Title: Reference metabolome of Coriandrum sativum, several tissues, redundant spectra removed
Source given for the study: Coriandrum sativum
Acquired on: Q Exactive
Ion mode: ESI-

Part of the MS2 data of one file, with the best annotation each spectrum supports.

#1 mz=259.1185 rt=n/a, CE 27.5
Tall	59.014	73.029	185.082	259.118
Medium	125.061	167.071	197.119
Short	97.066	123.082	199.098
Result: The ion is C12H19O6-. (p = 1.00).
Peaks:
- 59.014 C2H3O2-
- 73.029 C3H5O2-
- 97.066 C6H9O-
- 123.082 C8H11O-
- 125.061 C7H9O2-
- 167.071 C9H11O3- loss of C3H8O3
- 185.082 C9H13O4- loss of C3H6O2
- 197.119 C11H17O3- loss of CH2O3
- 199.098 C10H15O4- loss of C2H4O2
- 259.118 C12H19O6- precursor

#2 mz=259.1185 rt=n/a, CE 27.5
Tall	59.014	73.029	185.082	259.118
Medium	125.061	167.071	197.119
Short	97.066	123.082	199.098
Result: The ion is C12H19O6-. (p = 1.00).
Peaks:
- 59.014 C2H3O2-
- 73.029 C3H5O2-
- 97.066 C6H9O-
- 123.082 C8H11O-
- 125.061 C7H9O2-
- 167.071 C9H11O3- loss of C3H8O3
- 185.082 C9H13O4- loss of C3H6O2
- 197.119 C11H17O3- loss of CH2O3
- 199.098 C10H15O4- loss of C2H4O2
- 259.118 C12H19O6- precursor

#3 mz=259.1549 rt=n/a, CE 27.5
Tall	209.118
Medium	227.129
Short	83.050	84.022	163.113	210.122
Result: C13H23O5-; most likely C13H24O5 as [M-H]-. No structure assigned. (p = 0.99).
Peaks:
- 83.050 C5H7O-
- 163.113 C11H15O- loss of C2H8O4
- 209.118 C12H17O3- loss of CH6O2
- 227.129 C12H19O4- loss of CH4O

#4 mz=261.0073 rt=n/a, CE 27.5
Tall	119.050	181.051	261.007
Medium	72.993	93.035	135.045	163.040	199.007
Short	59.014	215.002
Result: The ion is C9H9O7S-. (p = 1.00).
Peaks:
- 59.014 C2H3O2-
- 72.993 C2HO3-
- 93.035 C6H5O-
- 119.050 C8H7O-
- 135.045 C8H7O2-
- 163.040 C9H7O3- loss of H2O4S
- 181.051 C9H9O4- loss of SO3
- 199.007 C8H7O4S- loss of CH2O3
- 215.002 C8H7O5S- loss of CH2O2
- 261.007 C9H9O7S- precursor

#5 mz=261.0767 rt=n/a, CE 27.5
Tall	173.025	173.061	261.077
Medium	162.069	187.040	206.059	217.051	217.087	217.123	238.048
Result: The ion is C14H13O5-. (p = 0.99).
Peaks:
- 162.069 C10H10O2-•
- 173.061 C11H9O2- loss of C3H4O3
- 187.040 C11H7O3- loss of C3H6O2
- 206.059 C11H10O4-•
- 217.051 C12H9O4- loss of C2H4O
- 217.087 C13H13O3- loss of CO2
- 261.077 C14H13O5- precursor

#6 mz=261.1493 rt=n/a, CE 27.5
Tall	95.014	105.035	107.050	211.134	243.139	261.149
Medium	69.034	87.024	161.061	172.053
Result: The ion is C16H21O3-. (p = 0.98).
Peaks:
- 69.034 C4H5O-
- 95.014 C5H3O2-
- 105.035 C7H5O-
- 107.050 C7H7O-
- 161.061 C10H9O2-
- 172.053 C11H8O2-•
- 211.134 C12H19O3- loss of C4H2
- 243.139 C16H19O2- loss of H2O
- 261.149 C16H21O3- precursor

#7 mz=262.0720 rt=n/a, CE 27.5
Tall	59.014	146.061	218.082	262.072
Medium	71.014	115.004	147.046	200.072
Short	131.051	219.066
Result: The ion is C13H12NO5-. Likely class: Carboxylic acids and derivatives. (p = 1.00).
Peaks:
- 59.014 C2H3O2-
- 71.014 C3H3O2-
- 115.004 C4H3O4-
- 131.051 C9H7O-
- 146.061 C9H8NO-
- 147.046 C9H7O2-
- 200.072 C12H10NO2- loss of CH2O3
- 218.082 C12H12NO3- loss of CO2
- 219.066 C12H11O4- loss of HNCO
- 262.072 C13H12NO5- precursor

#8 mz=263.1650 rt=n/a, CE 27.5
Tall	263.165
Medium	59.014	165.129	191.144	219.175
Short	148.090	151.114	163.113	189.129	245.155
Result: C16H23O3-; most likely C16H24O3 as [M-H]-. No structure assigned. Likely class: Fatty Acyls. (p = 0.98).
Candidates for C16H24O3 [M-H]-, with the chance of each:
- 32% dinor-OPDA, CCC=CCC1C(=O)C=CC1CCCCCC(=O)O
- 17% 7-(2-butyl-5-oxocyclopent-3-en-1-ylidene)heptanoic acid, CCCCC1C=CC(=O)C1=CCCCCCC(=O)O
- 51% none of these
Peaks:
- 59.014 C2H3O2-
- 148.090 C10H12O-•
- 151.114 C10H15O-
- 163.113 C11H15O-
- 165.129 C11H17O- loss of C5H6O2
- 189.129 C13H17O- loss of C3H6O2
- 191.144 C13H19O- loss of C3H4O2
- 219.175 C15H23O- loss of CO2
- 245.155 C16H21O2- loss of H2O
- 263.165 C16H23O3- precursor

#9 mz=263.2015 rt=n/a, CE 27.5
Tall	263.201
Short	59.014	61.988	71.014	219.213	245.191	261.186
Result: The ion is C17H27O2-. Likely class: Fatty Acyls. (p = 1.00).
Peaks:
- 59.014 C2H3O2-
- 71.014 C3H3O2-
- 219.213 C16H27- loss of CO2
- 245.191 C17H25O- loss of H2O
- 263.201 C17H27O2- precursor

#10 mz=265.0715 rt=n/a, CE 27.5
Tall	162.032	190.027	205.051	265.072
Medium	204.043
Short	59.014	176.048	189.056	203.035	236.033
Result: The ion is C13H13O6-. (p = 1.00).
Peaks:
- 59.014 C2H3O2-
- 162.032 C9H6O3-•
- 189.056 C11H9O3- loss of C2H4O3
- 190.027 C10H6O4-•
- 203.035 C11H7O4- loss of C2H6O2
- 204.043 C11H8O4-•
- 205.051 C11H9O4- loss of C2H4O2
- 265.072 C13H13O6- precursor

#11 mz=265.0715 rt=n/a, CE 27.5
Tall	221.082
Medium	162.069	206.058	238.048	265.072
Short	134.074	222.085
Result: The ion is C13H13O6-. (p = 1.00).
Peaks:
- 162.069 C10H10O2-•
- 206.058 C11H10O4-•
- 221.082 C12H13O4- loss of CO2
- 238.048 C11H10O6-•
- 265.072 C13H13O6- precursor

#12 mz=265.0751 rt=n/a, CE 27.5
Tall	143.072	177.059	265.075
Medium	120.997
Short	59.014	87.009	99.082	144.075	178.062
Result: The ion is C10H17O6S-. (p = 0.91).
Peaks:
- 59.014 C2H3O2-
- 87.009 C3H3O3-
- 99.082 C6H11O-
- 120.997 C3H5O3S-
- 143.072 C7H11O3-
- 177.059 C7H13O3S- loss of C3H4O3
- 265.075 C10H17O6S- precursor

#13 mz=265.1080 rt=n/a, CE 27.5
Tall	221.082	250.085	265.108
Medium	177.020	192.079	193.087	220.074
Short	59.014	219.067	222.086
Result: C14H17O5-; most likely C14H18O5 as [M-H]-. No structure assigned. (p = 0.99).
Peaks:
- 59.014 C2H3O2-
- 177.020 C9H5O4- loss of C5H12O
- 192.079 C11H12O3-•
- 193.087 C11H13O3- loss of C3H4O2
- 219.067 C12H11O4- loss of C2H6O
- 220.074 C12H12O4-•
- 221.082 C12H13O4- loss of C2H4O
- 250.085 C13H14O5-•
- 265.108 C14H17O5- precursor

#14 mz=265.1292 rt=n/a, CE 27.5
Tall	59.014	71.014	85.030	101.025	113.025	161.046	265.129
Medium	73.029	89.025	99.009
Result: C11H21O7-; most likely C11H22O7 as [M-H]-. No structure assigned. (p = 0.98).
Peaks:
- 59.014 C2H3O2-
- 71.014 C3H3O2-
- 73.029 C3H5O2-
- 85.030 C4H5O2-
- 89.025 C3H5O3-
- 99.009 C4H3O3-
- 101.025 C4H5O3-
- 113.025 C5H5O3-
- 161.046 C6H9O5-
- 265.129 C11H21O7- precursor

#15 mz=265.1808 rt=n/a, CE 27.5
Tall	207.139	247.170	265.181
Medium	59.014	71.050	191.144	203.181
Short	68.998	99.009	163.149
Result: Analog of FA 20:4;O; mass difference -54.0470, -C4H6. (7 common, 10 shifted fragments) That gives C16H26O3 ([M-H]-). The link is tentative.
Peaks:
- 59.014 C2H3O2-
- 71.050 C4H7O-
- 163.149 C12H19-
- 191.144 C13H19O- loss of C3H6O2
- 203.181 C15H23- loss of CH2O3
- 207.139 C13H19O2- loss of C3H6O
- 247.170 C16H23O2- loss of H2O
- 265.181 C16H25O3- precursor

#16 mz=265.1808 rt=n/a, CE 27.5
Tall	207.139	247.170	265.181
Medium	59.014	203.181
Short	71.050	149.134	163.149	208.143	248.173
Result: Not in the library, but it fragments like FA 20:4;O offset by -54.0470 = -C4H6. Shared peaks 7, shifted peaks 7. That gives C16H26O3 ([M-H]-). Treat the relationship as a lead only.
Peaks:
- 59.014 C2H3O2-
- 71.050 C4H7O-
- 149.134 C11H17-
- 163.149 C12H19-
- 203.181 C15H23- loss of CH2O3
- 207.139 C13H19O2- loss of C3H6O
- 247.170 C16H23O2- loss of H2O
- 265.181 C16H25O3- precursor

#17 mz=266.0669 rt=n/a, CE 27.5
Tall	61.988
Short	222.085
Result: Ion formula probably C12H12NO6-. (p = 0.86)

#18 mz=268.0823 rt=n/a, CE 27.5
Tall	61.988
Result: The ion is C12H14NO6-. (p = 0.99)

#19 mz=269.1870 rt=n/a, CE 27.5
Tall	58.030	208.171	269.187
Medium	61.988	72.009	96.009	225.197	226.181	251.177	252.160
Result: The ion is C14H25N2O3-. (p = 0.98).
Peaks:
- 58.030 C2H4NO-
- 72.009 C2H2NO2-
- 96.009 C4H2NO2-
- 208.171 C13H22NO- loss of CH3NO2
- 225.197 C13H25N2O- loss of CO2
- 226.181 C13H24NO2- loss of HNCO
- 251.177 C14H23N2O2- loss of H2O
- 252.160 C14H22NO3- loss of NH3
- 269.187 C14H25N2O3- precursor

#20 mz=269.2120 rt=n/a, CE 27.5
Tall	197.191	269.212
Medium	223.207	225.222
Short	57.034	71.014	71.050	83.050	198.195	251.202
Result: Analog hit: 16-hydroxypalmitic acid | O=C(O)CCCCCCCCCCCCCCCO | [M-H]- | delta -2.0157 | -H2. 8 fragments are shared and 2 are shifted. Likely C16H30O3, observed as [M-H]-. The formula is firmer than the structure.
Peaks:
- 57.034 C3H5O-
- 71.050 C4H7O-
- 83.050 C5H7O-
- 197.191 C13H25O- loss of C3H4O2
- 223.207 C15H27O- loss of CH2O2
- 225.222 C15H29O- loss of CO2
- 251.202 C16H27O2- loss of H2O
- 269.212 C16H29O3- precursor

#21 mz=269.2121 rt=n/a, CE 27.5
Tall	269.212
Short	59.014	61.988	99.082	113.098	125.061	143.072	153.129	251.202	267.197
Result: The ion is C16H29O3-. Likely class: Fatty Acyls. (p = 1.00).
Peaks:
- 59.014 C2H3O2-
- 99.082 C6H11O-
- 113.098 C7H13O-
- 125.061 C7H9O2-
- 143.072 C7H11O3-
- 153.129 C10H17O-
- 251.202 C16H27O2- loss of H2O
- 269.212 C16H29O3- precursor

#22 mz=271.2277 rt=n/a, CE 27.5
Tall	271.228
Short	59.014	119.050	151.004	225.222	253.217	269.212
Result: The ion is C16H31O3-. Likely class: Fatty Acyls. (p = 0.99).
Peaks:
- 59.014 C2H3O2-
- 225.222 C15H29O- loss of CH2O2
- 253.217 C16H29O2- loss of H2O
- 271.228 C16H31O3- precursor

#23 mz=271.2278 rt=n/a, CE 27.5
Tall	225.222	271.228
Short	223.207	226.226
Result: The ion is C16H31O3-. Likely class: Fatty Acyls. (p = 1.00).
Peaks:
- 223.207 C15H27O- loss of CH4O2
- 225.222 C15H29O- loss of CH2O2
- 271.228 C16H31O3- precursor

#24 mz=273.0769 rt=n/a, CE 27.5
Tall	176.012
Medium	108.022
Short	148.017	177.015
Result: C15H13O5-; most likely C15H14O5 as [M-H]-. No structure assigned. Likely class: Coumarins and derivatives. (p = 0.95).
Candidates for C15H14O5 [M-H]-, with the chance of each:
- 14% (6-methoxy-2-oxochromen-7-yl) 3-methylbut-2-enoate, COc1cc2ccc(=O)oc2cc1OC(=O)C=C(C)C
- 3% 8-methoxy-7-(2-oxocyclopentyl)oxychromen-2-one, COc1c(OC2CCCC2=O)ccc2ccc(=O)oc12
- 83% none of these

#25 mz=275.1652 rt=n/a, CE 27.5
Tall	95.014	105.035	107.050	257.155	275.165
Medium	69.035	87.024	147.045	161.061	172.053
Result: The ion is C17H23O3-. (p = 1.00).
Peaks:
- 69.035 C4H5O-
- 95.014 C5H3O2-
- 105.035 C7H5O-
- 107.050 C7H7O-
- 147.045 C9H7O2-
- 161.061 C10H9O2-
- 172.053 C11H8O2-•
- 257.155 C17H21O2- loss of H2O
- 275.165 C17H23O3- precursor

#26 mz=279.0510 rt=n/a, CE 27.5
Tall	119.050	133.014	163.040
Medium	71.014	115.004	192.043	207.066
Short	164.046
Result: C13H11O7-; most likely C13H12O7 as [M-H]-. No structure assigned. Likely class: Cinnamic acids and derivatives. (p = 0.99).
Candidates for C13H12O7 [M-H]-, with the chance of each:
- 45% 2-(p-coumaroyl)malic acid, O=C(O)CC(OC(=O)C=Cc1ccc(O)cc1)C(=O)O
- 55% none of these
Peaks:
- 71.014 C3H3O2-
- 115.004 C4H3O4-
- 119.050 C8H7O-
- 133.014 C4H5O5-
- 163.040 C9H7O3-
- 207.066 C11H11O4- loss of C2O3

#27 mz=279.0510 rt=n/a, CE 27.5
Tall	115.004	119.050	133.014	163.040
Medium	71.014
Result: The ion is C13H11O7-. Likely class: Cinnamic acids and derivatives. (p = 1.00).
Peaks:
- 71.014 C3H3O2-
- 115.004 C4H3O4-
- 119.050 C8H7O-
- 133.014 C4H5O5-
- 163.040 C9H7O3-

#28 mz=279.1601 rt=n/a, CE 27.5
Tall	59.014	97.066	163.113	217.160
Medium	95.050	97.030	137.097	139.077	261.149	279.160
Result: C16H23O4-; most likely C16H24O4 as [M-H]-. No structure assigned. (p = 0.99).
Peaks:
- 59.014 C2H3O2-
- 95.050 C6H7O-
- 97.030 C5H5O2-
- 97.066 C6H9O-
- 137.097 C9H13O-
- 139.077 C8H11O2-
- 163.113 C11H15O-
- 217.160 C15H21O- loss of CH2O3
- 261.149 C16H21O3- loss of H2O
- 279.160 C16H23O4- precursor

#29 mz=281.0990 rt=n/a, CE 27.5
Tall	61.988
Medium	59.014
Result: The ion is C9H17N2O8-. (p = 0.96).
Peaks:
- 59.014 C2H3O2-

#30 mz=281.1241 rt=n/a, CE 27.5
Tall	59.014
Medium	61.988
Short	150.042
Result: The ion is C11H21O8-. (p = 1.00).
Peaks:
- 59.014 C2H3O2-

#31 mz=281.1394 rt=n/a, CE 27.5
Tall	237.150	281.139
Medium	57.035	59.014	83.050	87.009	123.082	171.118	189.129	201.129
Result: C15H21O5-; most likely C15H22O5 as [M-H]-. No structure assigned. Likely class: Prenol lipids. (p = 0.99).
Candidates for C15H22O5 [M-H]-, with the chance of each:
- 43% CC(C=CC1(O)C2(C)COC1(C)CC(O)C2)=CC(=O)O
- 9% CC(C=CC1CC2(CO2)CC(CC(=O)O)O1)=CCCO
- 48% none of these
Peaks:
- 57.035 C3H5O-
- 59.014 C2H3O2-
- 83.050 C5H7O-
- 87.009 C3H3O3-
- 123.082 C8H11O-
- 171.118 C13H15-
- 189.129 C13H17O- loss of C2H4O4
- 201.129 C14H17O- loss of CH4O4
- 237.150 C14H21O3- loss of CO2
- 281.139 C15H21O5- precursor

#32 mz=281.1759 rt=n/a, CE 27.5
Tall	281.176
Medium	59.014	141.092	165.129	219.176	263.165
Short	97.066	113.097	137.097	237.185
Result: The ion is C16H25O4-. (p = 1.00).
Peaks:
- 59.014 C2H3O2-
- 97.066 C6H9O-
- 113.097 C7H13O-
- 137.097 C9H13O-
- 141.092 C8H13O2-
- 165.129 C11H17O-
- 219.176 C15H23O- loss of CH2O3
- 237.185 C15H25O2- loss of CO2
- 263.165 C16H23O3- loss of H2O
- 281.176 C16H25O4- precursor

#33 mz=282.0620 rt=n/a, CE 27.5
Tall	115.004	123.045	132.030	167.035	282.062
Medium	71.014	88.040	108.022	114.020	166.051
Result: C12H12NO7-; most likely C12H13NO7 as [M-H]-. No structure assigned. Likely class: Carboxylic acids and derivatives. (p = 0.99).
Candidates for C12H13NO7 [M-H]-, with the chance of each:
- 6% COc1cc(C(=O)NC(CC(=O)O)C(=O)O)ccc1O (in silico)
- 4% 2-[(2-hydroxy-4-methoxybenzoyl)amino]butanedioic acid, COc1ccc(C(=O)NC(CC(=O)O)C(=O)O)c(O)c1
- 3% COc1cc(O)ccc1C(=O)NC(CC(=O)O)C(=O)O (in silico)
- 87% none of these
Peaks:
- 71.014 C3H3O2-
- 88.040 C3H6NO2-
- 108.022 C6H4O2-•
- 114.020 C4H4NO3-
- 115.004 C4H3O4-
- 123.045 C7H7O2-
- 132.030 C4H6NO4-
- 166.051 C8H8NO3-
- 167.035 C8H7O4-
- 282.062 C12H12NO7- precursor

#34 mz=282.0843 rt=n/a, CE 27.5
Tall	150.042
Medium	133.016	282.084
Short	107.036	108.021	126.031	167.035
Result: [M-H]-, C10H13N5O5, N=c1nc(O)c2ncn(C3OC(CO)C(O)C3O)c2[nH]1, Guanosine [level 2] Stereochemistry is not determined.
Peaks:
- 107.036 C4H3N4-
- 108.021 C4H2N3O-
- 126.031 C4H4N3O2-
- 150.042 C5H4N5O- from *n1cnc2c(O)nc(=N)[nH]c21
- 282.084 C10H12N5O5- precursor

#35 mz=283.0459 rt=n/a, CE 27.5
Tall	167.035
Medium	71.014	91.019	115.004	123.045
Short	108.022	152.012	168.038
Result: C12H11O8-; most likely C12H12O8 as [M-H]-. No structure assigned. Likely class: Benzene and substituted derivatives. (p = 1.00).
Candidates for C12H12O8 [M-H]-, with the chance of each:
- 21% COc1cc(C(=O)OC(CC(=O)O)C(=O)O)ccc1O (in silico)
- 79% none of these
Peaks:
- 71.014 C3H3O2-
- 115.004 C4H3O4-
- 123.045 C7H7O2-
- 167.035 C8H7O4-

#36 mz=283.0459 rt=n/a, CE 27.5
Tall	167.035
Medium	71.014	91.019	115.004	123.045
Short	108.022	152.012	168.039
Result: C12H11O8-; most likely C12H12O8 as [M-H]-. No structure assigned. Likely class: Benzene and substituted derivatives. (p = 1.00).
Candidates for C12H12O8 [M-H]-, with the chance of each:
- 21% COc1cc(C(=O)OC(CC(=O)O)C(=O)O)ccc1O (in silico)
- 79% none of these
Peaks:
- 71.014 C3H3O2-
- 115.004 C4H3O4-
- 123.045 C7H7O2-
- 167.035 C8H7O4-

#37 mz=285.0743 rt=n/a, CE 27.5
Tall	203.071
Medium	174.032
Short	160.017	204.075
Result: No confident match or formula.

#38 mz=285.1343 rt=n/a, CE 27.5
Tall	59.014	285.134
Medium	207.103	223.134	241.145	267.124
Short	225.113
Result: C14H21O6-; most likely C14H22O6 as [M-H]-. No structure assigned. (p = 0.97).
Peaks:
- 59.014 C2H3O2-
- 207.103 C12H15O3- loss of C2H6O3
- 223.134 C13H19O3- loss of CH2O3
- 225.113 C12H17O4- loss of C2H4O2
- 241.145 C13H21O4- loss of CO2
- 267.124 C14H19O5- loss of H2O
- 285.134 C14H21O6- precursor
